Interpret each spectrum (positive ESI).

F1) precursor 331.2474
295.2267:1.000 "C18H31O3+ (2 H2O lost)"
55.0546:0.301 "C4H7+"
81.0699:0.282 "C6H9+"
95.0854:0.279 "C7H11+"
56.9651:0.240
67.0544:0.218 "C5H7+"
121.1011:0.207 "C9H13+"
69.0700:0.196 "C5H9+"
57.0701:0.182 "C4H9+"
79.0542:0.175 "C6H7+"
53.0025:0.167 "C3HO+"
277.2166:0.108 "C18H29O2+ (3 H2O lost)"
71.0855:0.105 "C5H11+"
93.0698:0.103 "C7H9+"
85.1013:0.101 "C6H13+"
296.2308:0.095
139.1118:0.085 "C9H15O+ (C9H20O4 lost)"
203.1282:0.082 "C10H19O4+ (C8H16O lost)"
95.0492:0.076 "C6H7O+"
91.0542:0.076 "C7H7+"
97.0651:0.067 "C6H9O+"
55.0181:0.064 "C3H3O+"
65.0386:0.058 "C5H5+"
53.0390:0.055 "C4H5+"
99.0804:0.054 "C6H11O+"
183.1381:0.052 "C11H19O2+ (C7H16O3 lost)"
113.0962:0.049 "C7H13O+"
178.7803:0.044
51.9404:0.034
Call: Likely formula C18H34O5 ([M+H]+, ion C18H35O5+). It comes off at 563 s.

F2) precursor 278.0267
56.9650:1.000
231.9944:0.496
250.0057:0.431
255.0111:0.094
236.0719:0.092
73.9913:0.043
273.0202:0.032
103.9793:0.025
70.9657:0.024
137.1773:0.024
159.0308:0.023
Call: Unassigned. It comes off at 545 s.

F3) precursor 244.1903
226.1800:1.000 "C13H24NO2+ (H2O lost)"
55.0545:0.378 "C4H7+ (C9H19NO3 lost)"
81.0699:0.169 "C6H9+ (C7H17NO3 lost)"
69.0699:0.167 "C5H9+ (C8H17NO3 lost)"
83.0855:0.138 "C6H11+ (C7H15NO3 lost)"
227.1830:0.137
93.0700:0.104 "C7H9+ (C6H17NO3 lost)"
67.0543:0.102 "C5H7+ (C8H19NO3 lost)"
57.0701:0.100 "C4H9+ (C9H17NO3 lost)"
95.0855:0.097 "C7H11+ (C6H15NO3 lost)"
107.0853:0.078 "C8H11+ (C5H15NO3 lost)"
79.0541:0.078 "C6H7+ (C7H19NO3 lost)"
55.0181:0.071 "C3H3O+ (C10H23NO2 lost)"
121.1012:0.065 "C9H13+ (C4H13NO3 lost)"
180.1747:0.065 "C12H22N+ (CH2O2 + H2O lost)"
97.1013:0.062 "C7H13+ (C6H13NO3 lost)"
198.1850:0.056 "C12H24NO+ (CH2O2 lost)"
53.0025:0.043 "C3HO+ (C10H25NO2 lost)"
71.0857:0.042 "C5H11+ (C8H15NO3 lost)"
163.1483:0.040 "C12H19+ (CH7NO3 lost)"
97.0645:0.035
Call: Likely formula C13H25NO3 ([M+H]+, ion C13H26NO3+). Class: Fatty Acyls. It comes off at 534 s.

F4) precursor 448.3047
412.2839:1.000 "C26H38NO3+ (2 H2O lost)"
430.2950:0.756 "C26H40NO4+ (H2O lost)"
91.0541:0.508 "C7H7+"
79.0542:0.470 "C6H7+"
337.2520:0.367 "C24H33O+ (C2H9NO4 lost)"
76.0394:0.353 "C2H6NO2+"
448.3047:0.350 "C26H42NO5+ (precursor)"
55.0545:0.295 "C4H7+"
81.0698:0.293 "C6H9+"
67.0544:0.252 "C5H7+"
141.0698:0.247 "C11H9+"
105.0698:0.236 "C8H9+"
413.2873:0.227
209.1320:0.126 "C16H17+"
431.2982:0.120
128.0619:0.117 "C10H8+•"
158.0809:0.114 "C7H12NO3+"
115.0541:0.101 "C9H7+"
53.0389:0.098 "C4H5+"
95.0495:0.098 "C6H7O+"
159.1165:0.091 "C12H15+"
227.1430:0.090 "C16H19O+"
199.1480:0.089 "C15H19+"
227.1804:0.082 "C17H23+"
319.2414:0.076 "C24H31+ (C2H11NO5 lost)"
65.0388:0.076 "C5H5+"
213.1631:0.075 "C16H21+"
131.0862:0.073 "C10H11+"
129.0698:0.071 "C10H9+"
169.1009:0.067 "C13H13+"
155.0849:0.067 "C12H11+"
241.1960:0.061 "C18H25+"
185.1340:0.056
173.1746:0.056
142.0781:0.054
93.0698:0.054 "C7H9+"
Call: Composition C26H42NO5+; not identified further. Class: Steroids and steroid derivatives. It comes off at 533 s.

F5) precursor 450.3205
414.2998:1.000 "C26H40NO3+ (2 H2O lost)"
91.0542:0.396 "C7H7+"
76.0393:0.361 "C2H6NO2+"
67.0543:0.290 "C5H7+"
79.0542:0.281 "C6H7+"
105.0697:0.247 "C8H9+"
415.3035:0.244
432.3113:0.241 "C26H42NO4+ (H2O lost)"
55.0545:0.235 "C4H7+"
81.0699:0.177 "C6H9+"
339.2668:0.137 "C24H35O+ (C2H9NO4 lost)"
93.0697:0.126 "C7H9+"
158.0814:0.117 "C7H12NO3+"
321.2573:0.114 "C24H33+ (C2H11NO5 lost)"
107.0855:0.111 "C8H11+"
53.0389:0.104
215.1795:0.099 "C16H23+"
175.1482:0.098 "C13H19+"
95.0490:0.094
159.1165:0.085 "C12H15+"
95.0855:0.058 "C7H11+"
161.1325:0.055 "C12H17+"
201.1639:0.055 "C15H21+"
149.1329:0.053 "C11H17+"
119.0854:0.053 "C9H11+"
147.1165:0.052 "C11H15+"
133.1012:0.048 "C10H13+"
177.1276:0.047 "C12H17O+"
131.0861:0.046 "C10H11+"
128.0622:0.044
145.1012:0.040 "C11H13+"
121.1013:0.038 "C9H13+"
163.1111:0.038 "C11H15O+"
450.3236:0.038 "C26H44NO5+ (precursor)"
129.0700:0.035
135.1162:0.035 "C10H15+"
Call: C26H43NO5, [M+H]+: Glycoursodeoxycholic acid or an isomer (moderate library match). CC(CCC(=O)NCC(=O)O)C1CCC2C3C(O)CC4CC(O)CCC4(C)C3CCC12C Could also be glycodeoxycholic acid (CC(CCC(=O)NCC(=O)O)C1CCC2C3CCC4CC(O)CCC4(C)C3CC(O)C12C). Belongs to Steroids and steroid derivatives. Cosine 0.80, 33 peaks. It comes off at 541 s.

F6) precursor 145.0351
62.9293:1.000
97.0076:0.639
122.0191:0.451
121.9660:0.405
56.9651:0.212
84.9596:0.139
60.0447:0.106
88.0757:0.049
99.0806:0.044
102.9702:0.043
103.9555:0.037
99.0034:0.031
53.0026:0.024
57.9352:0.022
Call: Unknown. It comes off at 554 s.

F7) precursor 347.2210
165.0908:1.000 "C10H13O2+ (C11H18O2 lost)"
347.2209:0.571 "C21H31O4+ (precursor)"
91.0541:0.391 "C7H7+"
329.2116:0.319 "C21H29O3+ (H2O lost)"
203.1069:0.226 "C13H15O2+ (C8H16O2 lost)"
55.0546:0.219 "C4H7+"
93.0699:0.120 "C7H9+"
115.0540:0.118 "C9H7+"
65.0388:0.111 "C5H5+"
67.0542:0.090 "C5H7+"
53.0389:0.088 "C4H5+"
79.0543:0.087 "C6H7+"
311.1980:0.084
95.0489:0.081 "C6H7O+"
81.0703:0.079 "C6H9+"
51.0233:0.070 "C4H3+"
105.0697:0.067 "C8H9+"
151.8060:0.066
316.9588:0.064
205.1207:0.062
216.0577:0.061
328.6681:0.060
107.0494:0.059 "C7H7O+"
212.2109:0.059
83.0861:0.055 "C6H11+"
75.0227:0.047
72.0141:0.046
Call: Likely formula C21H30O4 ([M+H]+, ion C21H31O4+). It comes off at 545 s.
Candidates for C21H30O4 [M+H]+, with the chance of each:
  Cc1c(C)c2c(c(C)c1O)C=CC(C)(CCCC(C)CCC(=O)O)O2 (in silico): 11%
  CC(=O)Oc1c(C)c(C)c2c(c1C)CCC(C)(CCCC1(C)CO1)O2: 7%
  CCOC(=O)C(C)=CCCC1(C)CCc2c(C)c(O)c(C)c(C)c2O1: 6%
  other: 76%

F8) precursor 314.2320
85.0284:1.000 "C4H5O2+"
314.2324:0.427 "C17H32NO4+ (precursor)"
60.0811:0.117 "C3H10N+"
255.1599:0.064 "C14H23O4+ (C3H9N lost)"
65.0388:0.032
57.0339:0.029
55.0182:0.028
51.0233:0.028
53.0389:0.024
56.9652:0.023
58.0652:0.020
Call: [M+H]+ of CAR 10:1, C17H31NO4 (rule-based lipid annotation). Double-bond position and branching are not determined. It comes off at 558 s.

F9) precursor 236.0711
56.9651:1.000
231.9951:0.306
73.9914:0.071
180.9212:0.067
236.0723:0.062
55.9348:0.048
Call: No annotation. It comes off at 511 s.

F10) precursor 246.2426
246.2429:1.000 "C14H32NO2+ (precursor)"
88.0756:0.249
70.0651:0.249
57.0702:0.220 "C4H9+ (C10H23NO2 lost)"
124.0870:0.107
106.0862:0.057
102.0913:0.042
53.0025:0.039
56.9651:0.039
175.7859:0.026
237.2332:0.025
Call: Composition C14H32NO2+; not identified further. It comes off at 547 s.

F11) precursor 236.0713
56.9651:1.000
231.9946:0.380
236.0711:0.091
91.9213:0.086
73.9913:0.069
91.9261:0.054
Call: Unassigned. It comes off at 557 s.

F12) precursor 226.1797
226.1799:1.000 "C13H24NO2+ (precursor)"
55.0545:0.836 "C4H7+ (C9H17NO2 lost)"
81.0698:0.374 "C6H9+ (C7H15NO2 lost)"
69.0699:0.355 "C5H9+ (C8H15NO2 lost)"
163.1481:0.313 "C12H19+ (CH5NO2 lost)"
57.0702:0.307 "C4H9+ (C9H15NO2 lost)"
180.1746:0.306 "C12H22N+ (CH2O2 lost)"
83.0855:0.279 "C6H11+ (C7H13NO2 lost)"
67.0543:0.274 "C5H7+ (C8H17NO2 lost)"
95.0856:0.212 "C7H11+ (C6H13NO2 lost)"
79.0542:0.167 "C6H7+ (C7H17NO2 lost)"
107.0853:0.160 "C8H11+ (C5H13NO2 lost)"
93.0697:0.148 "C7H9+ (C6H15NO2 lost)"
55.0182:0.132 "C3H3O+ (C10H21NO lost)"
53.0026:0.120 "C3HO+ (C10H23NO lost)"
97.1011:0.107 "C7H13+ (C6H11NO2 lost)"
71.0856:0.062 "C5H11+ (C8H13NO2 lost)"
90.9766:0.047
181.1583:0.046 "C12H21O+ (CH3NO lost)"
56.9651:0.043
208.1696:0.042
198.1856:0.039
111.0803:0.037 "C7H11O+ (C6H13NO lost)"
72.0810:0.036 "C4H10N+ (C9H14O2 lost)"
53.0390:0.033 "C4H5+ (C9H19NO2 lost)"
121.1013:0.032 "C9H13+ (C4H11NO2 lost)"
91.0543:0.032
110.0965:0.031 "C7H12N+ (C6H12O2 lost)"
86.0599:0.031
51.0232:0.031
135.1176:0.029 "C10H15+ (C3H9NO2 lost)"
131.0856:0.029
173.1324:0.029
96.0807:0.028 "C6H10N+ (C7H14O2 lost)"
60.0111:0.025
Call: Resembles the [M+H-H2O]+ spectrum of FA 13:1;O2 (m/z 227.1642); the precursor differs by +HN -O. (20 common, 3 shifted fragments) Ion formula C13H24NO2+. Suggests O replaced by NH (such as acid to amide). The scaffold is a hypothesis. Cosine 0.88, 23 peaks. It comes off at 534 s.

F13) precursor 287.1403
175.0153:1.000 "C6H8O4P+ (C8H16 lost)"
57.0701:0.804 "C4H9+"
231.0786:0.603 "C10H16O4P+ (C4H8 lost)"
51.0233:0.216 "C4H3+"
91.0540:0.190 "C7H7+ (C7H17O4P lost)"
95.0490:0.092 "C6H7O+ (C8H17O3P lost)"
53.0026:0.057 "C3HO+"
244.0422:0.057
147.1168:0.054 "C11H15+ (C3H9O4P lost)"
212.7928:0.050
134.0595:0.049
173.1006:0.049
56.9649:0.048
63.9731:0.046
60.8975:0.040
Call: Likely formula C14H23O4P ([M+H]+, ion C14H24O4P+). It comes off at 539 s.
Candidates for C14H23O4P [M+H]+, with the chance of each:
  (2,4-ditert-butylphenyl) dihydrogen phosphate, CC(C)(C)c1ccc(OP(=O)(O)O)c(C(C)(C)C)c1: 33%
  (3,5-ditert-butylphenyl) dihydrogen phosphate, CC(C)(C)c1cc(OP(=O)(O)O)cc(C(C)(C)C)c1: 5%
  other: 62%

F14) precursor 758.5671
184.0732:1.000 "C5H15NO4P+"
86.0964:0.590 "C5H12N+"
124.9999:0.445 "C2H6O4P+"
60.0810:0.165 "C3H10N+"
71.0730:0.108
98.9841:0.059 "H4O4P+"
758.5731:0.030 "C42H81NO8P+ (precursor)"
723.7878:0.029
185.0784:0.029
104.1070:0.029
251.0945:0.027
132.9313:0.025
62.9669:0.020
Call: Level 3: PC 34:2 | C42H80NO8P | [M+H]+. It comes off at 562 s.

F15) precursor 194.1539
194.1539:1.000 "C12H20NO+ (precursor)"
51.0233:0.110 "C4H3+ (C8H17NO lost)"
67.0543:0.106 "C5H7+ (C7H13NO lost)"
107.0492:0.101 "C7H7O+ (C5H13N lost)"
70.0652:0.075 "C4H8N+ (C8H12O lost)"
81.0699:0.075 "C6H9+ (C6H11NO lost)"
79.0542:0.056 "C6H7+ (C6H13NO lost)"
93.0700:0.056 "C7H9+ (C5H11NO lost)"
98.0602:0.055 "C5H8NO+ (C7H12 lost)"
95.0491:0.052 "C6H7O+ (C6H13N lost)"
58.0654:0.049 "C3H8N+ (C9H12O lost)"
50.0155:0.049 "C4H2+•"
55.0546:0.049 "C4H7+ (C8H13NO lost)"
53.0025:0.047 "C3HO+ (C9H19N lost)"
56.9651:0.046
91.0540:0.045 "C7H7+ (C5H13NO lost)"
135.0437:0.044
55.0181:0.028 "C3H3O+ (C9H17N lost)"
84.0808:0.028 "C5H10N+ (C7H10O lost)"
53.0389:0.027 "C4H5+ (C8H15NO lost)"
69.0699:0.021 "C5H9+ (C7H11NO lost)"
56.0498:0.020 "C3H6N+ (C9H14O lost)"
66.9384:0.020
65.0386:0.015 "C5H5+ (C7H15NO lost)"
95.0856:0.015 "C7H11+ (C5H9NO lost)"
63.0231:0.015 "C5H3+ (C7H17NO lost)"
176.1436:0.014 "C12H18N+ (H2O lost)"
84.0442:0.014 "C4H6NO+ (C8H14 lost)"
121.1006:0.013 "C9H13+ (C3H7NO lost)"
98.0964:0.012 "C6H12N+ (C6H8O lost)"
Call: Ion formula probably C12H20NO+. It comes off at 516 s.

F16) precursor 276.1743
276.1745:1.000 "C20H22N+ (precursor)"
216.0931:0.299 "C17H12+•"
58.0653:0.295 "C3H8N+"
215.0857:0.279
84.0807:0.245 "C5H10N+ (C15H12 lost)"
236.0710:0.186
56.9651:0.163
213.0698:0.127
231.1168:0.112 "C18H15+ (C2H7N lost)"
191.0850:0.100 "C15H11+ (C5H11N lost)"
115.0539:0.096 "C9H7+ (C11H15N lost)"
205.1007:0.075 "C16H13+ (C4H9N lost)"
51.0232:0.060 "C4H3+"
187.0542:0.031
189.0704:0.030 "C15H9+ (C5H13N lost)"
153.0697:0.028 "C12H9+ (C8H13N lost)"
203.0846:0.028 "C16H11+ (C4H11N lost)"
217.0966:0.026
200.0619:0.024
163.0540:0.024 "C13H7+ (C7H15N lost)"
65.0386:0.021 "C5H5+"
214.0726:0.019
63.0231:0.019 "C5H3+"
150.0459:0.018
229.0381:0.018
229.1009:0.018
89.0381:0.017 "C7H5+ (C13H17N lost)"
91.0542:0.017 "C7H7+ (C13H15N lost)"
204.0930:0.017
202.0772:0.015
111.8715:0.014
152.2014:0.012
98.9071:0.012
50.0153:0.010
Call: Likely formula C20H21N ([M+H]+, ion C20H22N+). Class: Dibenzocycloheptenes. It comes off at 543 s.
Candidates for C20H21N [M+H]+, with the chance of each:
  cyclobenzaprine, CN(C)CCC=C1c2ccccc2C=Cc2ccccc21: 30%
  other: 70%

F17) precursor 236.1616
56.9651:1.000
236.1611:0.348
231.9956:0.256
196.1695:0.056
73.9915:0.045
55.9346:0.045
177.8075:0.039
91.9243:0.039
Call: Unassigned. It comes off at 545 s.

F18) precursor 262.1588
262.1591:1.000 "C19H20N+ (precursor)"
216.0933:0.435 "C17H12+•"
70.0651:0.323 "C4H8N+ (C15H12 lost)"
215.0853:0.300
231.1161:0.247 "C18H15+ (CH5N lost)"
191.0854:0.186 "C15H11+ (C4H9N lost)"
213.0693:0.142
115.0541:0.142 "C9H7+ (C10H13N lost)"
187.0542:0.062
63.0232:0.058 "C5H3+ (C14H17N lost)"
56.9651:0.057
205.1010:0.054 "C16H13+ (C3H7N lost)"
153.0697:0.052 "C12H9+ (C7H11N lost)"
51.0234:0.050 "C4H3+"
229.1019:0.050
91.0546:0.038 "C7H7+ (C12H13N lost)"
65.0387:0.031 "C5H5+ (C14H15N lost)"
189.0702:0.031 "C15H9+ (C4H11N lost)"
70.0255:0.027
210.1640:0.027
101.9991:0.025
50.0153:0.023
77.8814:0.023
62.0681:0.023
Call: Composition C19H20N+; not identified further. Class: Dibenzocycloheptenes. It comes off at 532 s.

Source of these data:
Sample origin: Homo sapiens
Acquired on: Q Exactive
Clinical group: first episode psychosis
Material: plasma
Study: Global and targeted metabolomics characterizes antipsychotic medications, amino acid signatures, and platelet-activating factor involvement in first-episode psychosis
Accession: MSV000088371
